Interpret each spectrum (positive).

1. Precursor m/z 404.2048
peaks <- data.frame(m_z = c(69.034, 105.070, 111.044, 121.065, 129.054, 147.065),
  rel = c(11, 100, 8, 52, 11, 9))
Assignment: Ion formula C22H30NO6+; adduct and structure open. It comes off at 16.4 min.
Assigned peaks: m/z 147.065 C6H11O4+; m/z 129.054 C6H9O3+; m/z 121.065 C8H9O+; m/z 111.044 C6H7O2+; m/z 105.070 C8H9+; m/z 69.034 C4H5O+

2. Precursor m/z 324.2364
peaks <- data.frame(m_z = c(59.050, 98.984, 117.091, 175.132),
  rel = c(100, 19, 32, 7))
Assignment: Ion C15H34NO6+, likely [M+NH4]+ of C15H30O6; structure open. It comes off at 11.7 min.
Assigned peaks: m/z 175.132 C9H19O3+ loss of C6H15NO3; m/z 117.091 C6H13O2+; m/z 59.050 C3H7O+
Possible structures for C15H30O6 [M+NH4]+ (probability): CC(CO)OCC(C)OCC(C)OCC(C)OCC1CO1 (in silico), p=0.07; CC(O)COC(C)COC(C)COC(C)COCC1CO1 (in silico), p=0.04; not listed, p=0.89

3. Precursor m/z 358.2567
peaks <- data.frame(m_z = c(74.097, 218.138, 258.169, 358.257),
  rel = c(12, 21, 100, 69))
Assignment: Ion C19H36NO5+, likely [M+H]+ of C19H35NO5; structure open. Likely class: Fatty Acyls. It comes off at 12.0 min.
Assigned peaks: m/z 358.257 C19H36NO5+ (precursor); m/z 258.169 C13H24NO4+ loss of C6H12O; m/z 218.138 C10H20NO4+ loss of C9H16O; m/z 74.097 C4H12N+
Possible structures for C19H35NO5 [M+H]+ (probability): CCC(CC)(C(=O)OC)C(=O)OCCN1C(C)(C)CC(O)CC1(C)C, p=0.16; CCCCOC(=O)CCC(=O)OCCN1C(C)(C)CC(O)CC1(C)C (in silico), p=0.13; not listed, p=0.71

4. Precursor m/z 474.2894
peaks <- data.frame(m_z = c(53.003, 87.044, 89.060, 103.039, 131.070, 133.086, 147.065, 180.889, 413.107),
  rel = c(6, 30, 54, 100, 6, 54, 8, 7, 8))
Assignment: Ion C20H44NO11+, likely [M+NH4]+ of C20H40O11; structure open. It comes off at 9.8 min.
Assigned peaks: m/z 147.065 C6H11O4+; m/z 133.086 C6H13O3+; m/z 131.070 C6H11O3+; m/z 103.039 C4H7O3+; m/z 89.060 C4H9O2+; m/z 87.044 C4H7O2+
Possible structures for C20H40O11 [M+NH4]+ (probability): COCCOCCOCCOCCOCCOCCOCCOCCOCC(=O)OC, p=0.16; CCOC(=O)COCCOCCOCCOCCOCCOCCOCCOCCO (in silico), p=0.06; COC(=O)CCOCCOCCOCCOCCOCCOCCOCCOCCO, p=0.03; not listed, p=0.75

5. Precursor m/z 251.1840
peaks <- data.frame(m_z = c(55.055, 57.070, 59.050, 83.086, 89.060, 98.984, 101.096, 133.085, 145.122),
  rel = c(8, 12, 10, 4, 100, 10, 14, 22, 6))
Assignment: [M+H]+ of Tetraethyleneglycol monobutyl ether (C12H26O5); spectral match. CCCCOCCOCCOCCOCCO. It comes off at 12.1 min.
Assigned peaks: m/z 145.122 C8H17O2+ loss of C4H10O3; m/z 133.085 C6H13O3+ loss of C6H14O2; m/z 101.096 C6H13O+ loss of C6H14O4; m/z 89.060 C4H9O2+ loss of C8H18O3; m/z 83.086 C6H11+ loss of C6H16O5; m/z 59.050 C3H7O+ loss of C9H20O4; m/z 57.070 C4H9+ loss of C8H18O5; m/z 55.055 C4H7+ loss of C8H20O5

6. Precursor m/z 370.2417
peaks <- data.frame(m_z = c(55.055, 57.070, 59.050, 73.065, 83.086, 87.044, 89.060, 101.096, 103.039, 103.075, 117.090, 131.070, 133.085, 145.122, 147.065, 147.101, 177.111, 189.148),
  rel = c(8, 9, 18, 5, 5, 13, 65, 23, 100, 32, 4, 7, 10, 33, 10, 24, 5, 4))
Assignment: Ion C16H36NO8+, likely [M+NH4]+ of C16H32O8; structure open. It comes off at 12.7 min.
Assigned peaks: m/z 189.148 C10H21O3+ loss of C6H15NO5; m/z 177.111 C8H17O4+ loss of C8H19NO4; m/z 147.101 C7H15O3+; m/z 147.065 C6H11O4+; m/z 145.122 C8H17O2+; m/z 133.085 C6H13O3+; m/z 131.070 C6H11O3+; m/z 117.090 C6H13O2+; m/z 103.075 C5H11O2+; m/z 103.039 C4H7O3+; m/z 101.096 C6H13O+; m/z 89.060 C4H9O2+; m/z 87.044 C4H7O2+; m/z 83.086 C6H11+; m/z 73.065 C4H9O+; m/z 59.050 C3H7O+; m/z 57.070 C4H9+; m/z 55.055 C4H7+
Possible structures for C16H32O8 [M+NH4]+ (probability): CCCCOCCOCCOCCOCCOCCOCC(=O)O, p=0.43; not listed, p=0.57

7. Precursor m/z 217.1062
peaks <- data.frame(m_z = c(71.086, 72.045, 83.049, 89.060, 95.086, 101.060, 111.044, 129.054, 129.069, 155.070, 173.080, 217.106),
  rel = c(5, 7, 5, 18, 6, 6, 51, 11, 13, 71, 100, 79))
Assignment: Ion C10H17O5+, likely [M+H]+ of C10H16O5; structure open. It comes off at 10.8 min.
Assigned peaks: m/z 217.106 C10H17O5+ (precursor); m/z 173.080 C8H13O4+ loss of C2H4O; m/z 155.070 C8H11O3+ loss of C2H6O2; m/z 129.054 C6H9O3+ loss of C4H8O2; m/z 111.044 C6H7O2+ loss of C4H10O3; m/z 101.060 C5H9O2+ loss of C5H8O3; m/z 95.086 C7H11+ loss of C3H6O5; m/z 89.060 C4H9O2+ loss of C6H8O3; m/z 83.049 C5H7O+ loss of C5H10O4; m/z 71.086 C5H11+ loss of C5H6O5
Possible structures (probability): Lactone G (AA-DEG), O=C1CCCCC(=O)OCCOCCO1 as [M+H]+, p=0.29; bis(2-hydroxyethyl) hexanedioate, O=C(CCCCC(=O)OCCO)OCCO as [M+H-H2O]+, p=0.05; not listed, p=0.66

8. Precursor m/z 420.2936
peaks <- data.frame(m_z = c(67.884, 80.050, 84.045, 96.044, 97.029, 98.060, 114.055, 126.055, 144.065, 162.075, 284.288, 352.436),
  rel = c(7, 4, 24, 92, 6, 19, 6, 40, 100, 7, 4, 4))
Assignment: Ion C21H42NO7+, likely [M+H]+ of C21H41NO7; structure open. It comes off at 15.9 min.
Assigned peaks: m/z 162.075 C6H12NO4+; m/z 144.065 C6H10NO3+; m/z 126.055 C6H8NO2+; m/z 114.055 C5H8NO2+; m/z 98.060 C5H8NO+; m/z 97.029 C5H5O2+; m/z 96.044 C5H6NO+; m/z 84.045 C4H6NO+; m/z 80.050 C5H6N+
Possible structures for C21H41NO7 [M+H]+ (probability): CCCCCCCCCCCCCCOC(=O)NC1C(O)OC(CO)C(O)C1O, p=0.24; CCCCCCCCCCCCCCOC(=O)NC(C=O)C(O)C(O)C(O)CO, p=0.11; CCCCCCCCCCCCC(O)CC(=O)NC1C(O)OC(CO)C(O)C1O (in silico), p=0.05; not listed, p=0.60

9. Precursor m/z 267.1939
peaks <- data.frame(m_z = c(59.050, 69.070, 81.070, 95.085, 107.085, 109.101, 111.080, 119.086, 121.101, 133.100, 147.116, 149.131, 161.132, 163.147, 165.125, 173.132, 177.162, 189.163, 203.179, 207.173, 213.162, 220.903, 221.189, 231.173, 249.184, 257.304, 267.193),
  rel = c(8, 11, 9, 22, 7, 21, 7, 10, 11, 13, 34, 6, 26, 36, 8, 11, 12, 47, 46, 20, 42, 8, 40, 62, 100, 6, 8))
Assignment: Ion C16H27O3+, likely [M+H]+ of C16H26O3; structure open. It comes off at 15.6 min.
Assigned peaks: m/z 267.193 C16H27O3+ (precursor); m/z 249.184 C16H25O2+ loss of H2O; m/z 231.173 C16H23O+ loss of 2 H2O; m/z 221.189 C15H25O+ loss of CH2O2; m/z 203.179 C15H23+ loss of CH2O2 + H2O; m/z 189.163 C14H21+ loss of C2H6O3; m/z 177.162 C13H21+ loss of C3H6O3; m/z 173.132 C13H17+ loss of C3H10O3; m/z 163.147 C12H19+ loss of C4H8O3; m/z 161.132 C12H17+ loss of C4H10O3; m/z 149.131 C11H17+ loss of C5H10O3; m/z 147.116 C11H15+ loss of C5H12O3; m/z 133.100 C10H13+ loss of C6H14O3; m/z 121.101 C9H13+ loss of C7H14O3; m/z 119.086 C9H11+ loss of C7H16O3; m/z 111.080 C7H11O+ loss of C9H16O2; m/z 109.101 C8H13+ loss of C8H14O3; m/z 107.085 C8H11+ loss of C8H16O3; m/z 95.085 C7H11+ loss of C9H16O3; m/z 81.070 C6H9+ loss of C10H18O3; m/z 69.070 C5H9+ loss of C11H18O3; m/z 59.050 C3H7O+

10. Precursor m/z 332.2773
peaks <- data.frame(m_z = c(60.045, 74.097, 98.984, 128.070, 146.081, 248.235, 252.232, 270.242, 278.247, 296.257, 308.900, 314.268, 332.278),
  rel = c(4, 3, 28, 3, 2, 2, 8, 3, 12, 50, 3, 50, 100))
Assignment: Ion C18H38NO4+, likely [M+H]+ of C18H37NO4; structure open. It comes off at 15.1 min.
Assigned peaks: m/z 332.278 C18H38NO4+ (precursor); m/z 314.268 C18H36NO3+ loss of H2O; m/z 296.257 C18H34NO2+ loss of 2 H2O; m/z 278.247 C18H32NO+ loss of 3 H2O; m/z 270.242 C16H32NO2+ loss of C2H6O2; m/z 252.232 C16H30NO+ loss of C2H8O3; m/z 146.081 C6H12NO3+ loss of C12H26O; m/z 128.070 C6H10NO2+; m/z 74.097 C4H12N+; m/z 60.045 C2H6NO+
Possible structures for C18H37NO4 [M+H]+ (probability): CCCCCCCCCCCCC(O)C1NC(CO)C(O)C1O, p=0.21; batzellaside A, CCCCCCCCCCC(O)CC1CC(O)C(O)C(CO)N1, p=0.18; 1-dodecyl-2-(hydroxymethyl)piperidine-3,4,5-triol, CCCCCCCCCCCCN1CC(O)C(O)C(O)C1CO, p=0.07; CCCCCCCCCCC(O)CC1NC(CO)C(O)CC1O (in silico), p=0.03; not listed, p=0.51

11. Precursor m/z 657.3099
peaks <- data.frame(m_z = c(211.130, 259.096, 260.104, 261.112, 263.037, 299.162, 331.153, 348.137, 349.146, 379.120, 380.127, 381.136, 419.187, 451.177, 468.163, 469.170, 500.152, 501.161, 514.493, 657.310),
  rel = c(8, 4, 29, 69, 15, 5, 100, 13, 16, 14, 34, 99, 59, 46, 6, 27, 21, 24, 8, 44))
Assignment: Not annotated. It comes off at 16.4 min.

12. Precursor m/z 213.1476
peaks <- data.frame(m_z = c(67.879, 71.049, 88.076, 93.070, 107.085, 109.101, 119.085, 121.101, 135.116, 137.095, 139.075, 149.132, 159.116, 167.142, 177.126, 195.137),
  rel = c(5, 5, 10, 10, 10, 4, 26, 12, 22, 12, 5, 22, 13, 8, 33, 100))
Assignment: Ion C12H21O3+, likely [M+H]+ of C12H20O3; structure open. It comes off at 14.6 min.
Assigned peaks: m/z 195.137 C12H19O2+ loss of H2O; m/z 177.126 C12H17O+ loss of 2 H2O; m/z 167.142 C11H19O+ loss of CH2O2; m/z 159.116 C12H15+ loss of 3 H2O; m/z 149.132 C11H17+ loss of CH2O2 + H2O; m/z 139.075 C8H11O2+ loss of C4H10O; m/z 137.095 C9H13O+ loss of C3H8O2; m/z 135.116 C10H15+ loss of C2H6O3; m/z 121.101 C9H13+ loss of C3H8O3; m/z 119.085 C9H11+ loss of C3H10O3; m/z 109.101 C8H13+ loss of C4H8O3; m/z 107.085 C8H11+ loss of C4H10O3; m/z 93.070 C7H9+ loss of C5H12O3; m/z 71.049 C4H7O+ loss of C8H14O2

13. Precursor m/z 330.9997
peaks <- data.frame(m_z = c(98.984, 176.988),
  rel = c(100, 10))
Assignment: Not annotated. It comes off at 10.5 min.

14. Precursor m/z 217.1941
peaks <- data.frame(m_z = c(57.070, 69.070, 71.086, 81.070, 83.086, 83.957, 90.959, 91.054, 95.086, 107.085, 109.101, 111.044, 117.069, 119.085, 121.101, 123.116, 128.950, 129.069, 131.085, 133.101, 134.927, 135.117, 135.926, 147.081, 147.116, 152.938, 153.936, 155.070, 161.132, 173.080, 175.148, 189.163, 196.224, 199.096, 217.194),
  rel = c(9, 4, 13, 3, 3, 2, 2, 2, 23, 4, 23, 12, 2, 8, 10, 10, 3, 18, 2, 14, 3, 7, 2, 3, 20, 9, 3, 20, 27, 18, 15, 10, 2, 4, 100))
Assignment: Ion formula C16H25+; adduct and structure open. It comes off at 14.3 min.
Assigned peaks: m/z 217.194 C16H25+ (precursor); m/z 189.163 C14H21+ loss of C2H4; m/z 175.148 C13H19+ loss of C3H6; m/z 161.132 C12H17+ loss of C4H8; m/z 147.116 C11H15+ loss of C5H10; m/z 135.117 C10H15+ loss of C6H10; m/z 133.101 C10H13+ loss of C6H12; m/z 131.085 C10H11+ loss of C6H14; m/z 123.116 C9H15+ loss of C7H10; m/z 121.101 C9H13+ loss of C7H12; m/z 119.085 C9H11+ loss of C7H14; m/z 109.101 C8H13+ loss of C8H12; m/z 107.085 C8H11+ loss of C8H14; m/z 95.086 C7H11+ loss of C9H14; m/z 91.054 C7H7+ loss of C9H18; m/z 83.086 C6H11+ loss of C10H14; m/z 81.070 C6H9+ loss of C10H16; m/z 71.086 C5H11+ loss of C11H14; m/z 69.070 C5H9+ loss of C11H16; m/z 57.070 C4H9+ loss of C12H16

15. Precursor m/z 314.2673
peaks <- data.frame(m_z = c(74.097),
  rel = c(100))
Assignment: Ion formula C18H36NO3+; adduct and structure open. Likely class: Fatty Acyls. It comes off at 16.4 min.
Assigned peaks: m/z 74.097 C4H12N+

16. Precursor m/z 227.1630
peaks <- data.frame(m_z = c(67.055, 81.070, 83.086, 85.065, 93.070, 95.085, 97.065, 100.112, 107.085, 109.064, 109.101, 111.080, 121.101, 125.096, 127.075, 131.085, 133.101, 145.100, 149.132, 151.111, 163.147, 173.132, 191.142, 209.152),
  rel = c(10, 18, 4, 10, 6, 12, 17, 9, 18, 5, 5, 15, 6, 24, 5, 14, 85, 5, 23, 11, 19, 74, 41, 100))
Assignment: Ion C13H23O3+, likely [M+H]+ of C13H22O3; structure open. It comes off at 15.6 min.
Assigned peaks: m/z 209.152 C13H21O2+ loss of H2O; m/z 191.142 C13H19O+ loss of 2 H2O; m/z 173.132 C13H17+ loss of 3 H2O; m/z 163.147 C12H19+ loss of CH2O2 + H2O; m/z 151.111 C10H15O+ loss of C3H8O2; m/z 149.132 C11H17+ loss of C2H6O3; m/z 145.100 C11H13+ loss of C2H10O3; m/z 133.101 C10H13+ loss of C3H10O3; m/z 131.085 C10H11+ loss of C3H12O3; m/z 127.075 C7H11O2+ loss of C6H12O; m/z 125.096 C8H13O+ loss of C5H10O2; m/z 121.101 C9H13+ loss of C4H10O3; m/z 111.080 C7H11O+ loss of C6H12O2; m/z 109.101 C8H13+ loss of C5H10O3; m/z 109.064 C7H9O+ loss of C6H14O2; m/z 107.085 C8H11+ loss of C5H12O3; m/z 97.065 C6H9O+ loss of C7H14O2; m/z 95.085 C7H11+ loss of C6H12O3; m/z 93.070 C7H9+ loss of C6H14O3; m/z 85.065 C5H9O+ loss of C8H14O2; m/z 83.086 C6H11+ loss of C7H12O3; m/z 81.070 C6H9+ loss of C7H14O3; m/z 67.055 C5H7+ loss of C8H16O3
Possible structures for C13H22O3 [M+H]+ (probability): tridecane-2,7,12-trione, CC(=O)CCCCC(=O)CCCCC(C)=O, p=0.21; not listed, p=0.79

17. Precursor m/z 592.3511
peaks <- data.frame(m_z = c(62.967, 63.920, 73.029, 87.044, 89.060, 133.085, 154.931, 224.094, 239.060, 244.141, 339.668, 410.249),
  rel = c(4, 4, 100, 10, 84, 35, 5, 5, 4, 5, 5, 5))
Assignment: Ion C25H54NO14+, likely [M+NH4]+ of C25H50O14; structure open. Likely class: Carboxylic acids and derivatives. It comes off at 11.1 min.
Assigned peaks: m/z 133.085 C6H13O3+; m/z 89.060 C4H9O2+; m/z 87.044 C4H7O2+; m/z 73.029 C3H5O2+
Possible structures for C25H50O14 [M+NH4]+ (probability): O=COCCOCCOCCOCCOCCOCCOCCOCCOCCOCCOCCOCCO (in silico), p=0.19; COC(=O)COCCOCCOCCOCCOCCOCCOCCOCCOCCOCCOCCO, p=0.05; O=C(O)CCOCCOCCOCCOCCOCCOCCOCCOCCOCCOCCOCCO, p=0.04; not listed, p=0.72

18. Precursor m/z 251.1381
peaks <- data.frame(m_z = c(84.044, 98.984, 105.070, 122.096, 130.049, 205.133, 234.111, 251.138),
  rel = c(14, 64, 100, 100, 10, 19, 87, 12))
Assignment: Ion C13H19N2O3+, likely [M+H]+ of C13H18N2O3; structure open. Likely class: Carboxylic acids and derivatives. It comes off at 9.5 min.
Assigned peaks: m/z 251.138 C13H19N2O3+ (precursor); m/z 234.111 C13H16NO3+ loss of NH3; m/z 205.133 C12H17N2O+ loss of CH2O2; m/z 130.049 C5H8NO3+ loss of C8H11N; m/z 122.096 C8H12N+ loss of C5H7NO3; m/z 105.070 C8H9+ loss of C5H10N2O3; m/z 84.044 C4H6NO+ loss of C9H13NO2
Possible structures for C13H18N2O3 [M+H]+ (probability): 2-amino-5-oxo-5-(2-phenylethylamino)pentanoic acid, NC(CCC(=O)NCCc1ccccc1)C(=O)O (in silico), p=0.23; not listed, p=0.77

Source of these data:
Sample origin: Polaribacter porphyrae
Acquired on: Q Exactive Plus
Preparation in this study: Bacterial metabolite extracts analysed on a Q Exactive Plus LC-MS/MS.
Setting: Wadden Sea isolate
Material: bacterial metabolite extract
Study: microbeMASST submission MPI Bremen
